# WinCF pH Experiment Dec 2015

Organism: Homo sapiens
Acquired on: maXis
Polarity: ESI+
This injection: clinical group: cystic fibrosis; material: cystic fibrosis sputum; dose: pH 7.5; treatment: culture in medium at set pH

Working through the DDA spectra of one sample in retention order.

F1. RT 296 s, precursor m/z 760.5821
strong (>30%): 184.0718
medium (5-30%): 168.0669 169.0916 171.1172 [C13H15+] 182.0785 205.0747 215.1386 247.1134 270.1322 [C13H20NO5+] 302.1502 [C14H25NO4P+] 331.1173 331.1933 338.2563 349.2061 361.1912 412.2064 438.7836 564.9022 575.0873 577.1104 641.9261 679.8373
Assignment: Fragments are those of a phosphatidylcholine. Mass fits PC 34:1, C42H82NO8P, as [M+H]+.

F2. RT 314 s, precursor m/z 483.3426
strong (>30%): 337.2503 [C24H33O+] 412.2850 [C26H38NO3+]
medium (5-30%): 158.0797 [C7H12NO3+] 201.1607 209.1325 [C16H17+] 213.1595 [C11H21N2O2+] 227.1412 [C16H19O+] 227.1782 [C17H23+] 304.1902 319.2402 [C24H31+] 320.2410 338.2561 413.2871 430.2956 [C26H40NO4+] 431.3143
weak (<5%): 147.1137 160.1171 199.1430 [C10H19N2O2+] 211.1476 [C16H19+] 290.1694 339.2583 366.2711
Assignment: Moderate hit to glycocholic acid, CC(CCC(=O)NCC(=O)O)C1CCC2C3C(O)CC4CC(O)CCC4(C)C3CC(O)C12C; C26H43NO6 as [M+NH4]+. The formula is firmer than the structure. Compound class: Lipids and lipid-like molecules > Steroids and steroid derivatives.

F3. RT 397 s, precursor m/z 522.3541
strong (>30%): 184.0710
medium (5-30%): 104.1069 [C5H14NO+] 185.0756 258.1067 265.2505 [C18H33O+] 339.2868 [C21H39O3+]
weak (<5%): 155.0081 173.0204 247.2382 340.2911 352.2771
Assignment: Level 3: LPC 18:1 | C26H52NO7P | [M+H]+.

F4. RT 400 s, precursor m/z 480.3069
strong (>30%): 339.2865 [C21H39O3+]
medium (5-30%): 97.1000 [C7H13+] 104.1058 109.1023 111.1166 [C8H15+] 121.1018 [C9H13+] 149.1303 167.1415 [C11H19O+] 265.2507 [C18H33O+] 308.2918 [C20H38NO+] 340.2880 341.2962 478.3194
weak (<5%): 104.1371 111.0831 121.1249 135.1164 [C10H15+] 137.1339 163.1450 165.1648 191.1893 339.3638
Assignment: [M+H]+ of LPE 18:1, C23H46NO7P (rule-based lipid annotation).

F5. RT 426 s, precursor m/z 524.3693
strong (>30%): 104.1072 [C5H14NO+] 184.0708
medium (5-30%): 105.1173 124.9989 [C2H6O4P+] 149.0222 [C8H5O3+] 149.1315 [C11H17+] 155.0134 173.0255 186.0768 203.1152 240.0923 244.1413 296.2554 [C18H34NO2+] 315.1981 339.2871 [C21H39O3+] 341.3040 [C21H41O3+] 372.2541 435.1562 465.2488 471.1450 506.3570 [C26H53NO6P+] 524.3719 [C26H55NO7P+ precursor]
Assignment: [M+H]+ of LPC 18:0, C26H54NO7P (rule-based lipid annotation). The spectrum gives chain length, not branching or attachment site.

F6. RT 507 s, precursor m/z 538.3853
strong (>30%): 397.3654 [C25H49O3+]
medium (5-30%): 85.0666 109.1072 111.1212 124.0156 [C2H7NO3P+] 137.1353 165.1596 183.2148 219.2140 250.1475 258.0504 258.2758 264.2640 282.3054 298.3297 323.3281 [C22H43O+] 341.3409 [C22H45O2+] 366.3710 [C24H48NO+] 397.3127 398.3675 399.3659 521.5861
Assignment: Level 3: LPE 22:0 | C27H56NO7P | [M+H]+.

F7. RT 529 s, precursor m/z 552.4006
strong (>30%): 314.2333 [C17H32NO4+] 411.3815 [C26H51O3+]
medium (5-30%): 155.0042 185.0844 188.0658 197.0749 266.2865 284.2559 [C17H34NO2+] 286.3014 286.3232 292.1813 292.2935 295.3262 304.1158 378.3540 380.3907 382.3756 412.3848 413.3736 492.5569 549.5107 550.4109
Assignment: Fragments are those of a lysophosphatidylethanolamine. Mass fits LPE 23:0, C28H58NO7P, as [M+H]+. Branching and the place of the chain on the backbone are not determined.

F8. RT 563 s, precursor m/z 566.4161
strong (>30%): 425.3973 [C27H53O3+] 426.4027
medium (5-30%): 95.0854 [C7H11+] 111.1170 [C8H15+] 119.0836 123.1174 [C9H15+] 149.0221 [C8H5O3+] 155.0084 173.0190 [C3H10O6P+] 179.0866 180.1362 250.2483 254.2803 277.2846 285.2972 352.3448 394.4032 [C26H52NO+] 425.4598 428.7971 495.3133 521.3339 539.2418
Assignment: lysophosphatidylethanolamine; LPE 24:0; C29H60NO7P; [M+H]+. Branching and the place of the chain on the backbone are not determined.

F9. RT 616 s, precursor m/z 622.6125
strong (>30%): 264.2652 265.2707
medium (5-30%): 192.1362 [C12H18NO+] 212.0655 215.1073 226.2187 233.9013 252.2716 258.2936 266.2742 282.2770 [C18H36NO+] 284.2873 286.3048 287.3224 313.2741 [C19H37O3+] 322.1965 508.5428 [C34H70NO+] 510.5521 522.5818 604.5934 619.5979 620.4542
Assignment: Lipid: Cer 18:1;O2/22:0 (C40H79NO3, [M+H]+). Double-bond positions are not determined.

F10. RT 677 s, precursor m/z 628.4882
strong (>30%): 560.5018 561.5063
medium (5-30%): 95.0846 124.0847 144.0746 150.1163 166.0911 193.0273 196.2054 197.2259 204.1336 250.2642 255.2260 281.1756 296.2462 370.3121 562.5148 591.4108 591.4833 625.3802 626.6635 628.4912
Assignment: No confident match or formula.

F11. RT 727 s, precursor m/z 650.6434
strong (>30%): 264.2657 [C18H34N+] 265.2703
medium (5-30%): 252.2651 253.2688 282.2760 [C18H36NO+] 283.2809 292.2978 [C20H38N+] 536.5809 614.6259 647.6451
weak (<5%): 130.1546 148.1258 149.1374 203.0219 211.2007 359.2938 368.3882 377.2974 632.6343 [C42H82NO2+] 633.6450 648.5604 648.6119
Assignment: Level 3: Cer 18:1;O2/24:0 | C42H83NO3 | [M+H]+.

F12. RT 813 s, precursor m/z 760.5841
strong (>30%): 184.0716
medium (5-30%): 125.0001 [C2H6O4P+] 185.0741 252.2779 306.9657 342.0258 368.1806 [C15H31NO7P+] 376.7785 395.0027 409.8210 415.0411 435.9612 444.9856 478.8486 489.1260 587.4053 [C32H60O7P+] 590.5992 618.5764 [C40H76NO3+] 619.4915 659.8807 721.9530 758.5741
Assignment: Level 3: PC 34:1 | C42H82NO8P | [M+H]+.
